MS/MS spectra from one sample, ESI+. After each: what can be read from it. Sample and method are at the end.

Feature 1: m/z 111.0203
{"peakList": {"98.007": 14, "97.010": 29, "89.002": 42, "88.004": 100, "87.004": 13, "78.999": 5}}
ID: No confident match or formula. Retention 251 s.

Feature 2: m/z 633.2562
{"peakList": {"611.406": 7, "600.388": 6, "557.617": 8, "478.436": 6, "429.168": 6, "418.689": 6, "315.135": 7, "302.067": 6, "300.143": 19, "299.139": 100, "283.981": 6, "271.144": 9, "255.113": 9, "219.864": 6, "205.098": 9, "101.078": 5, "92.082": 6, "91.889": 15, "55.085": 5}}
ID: Not annotated. Retention 259 s.

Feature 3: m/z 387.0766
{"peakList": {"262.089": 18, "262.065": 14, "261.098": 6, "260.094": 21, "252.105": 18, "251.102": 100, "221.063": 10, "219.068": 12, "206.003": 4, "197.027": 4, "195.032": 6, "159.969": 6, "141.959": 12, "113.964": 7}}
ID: Unknown. Retention 292 s.

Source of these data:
Source: Homo sapiens
Mass spectrometer: Q Exactive
Study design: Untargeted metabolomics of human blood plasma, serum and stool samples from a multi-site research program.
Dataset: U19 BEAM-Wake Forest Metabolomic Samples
Tags: Serum, Plasma, Fecal
MassIVE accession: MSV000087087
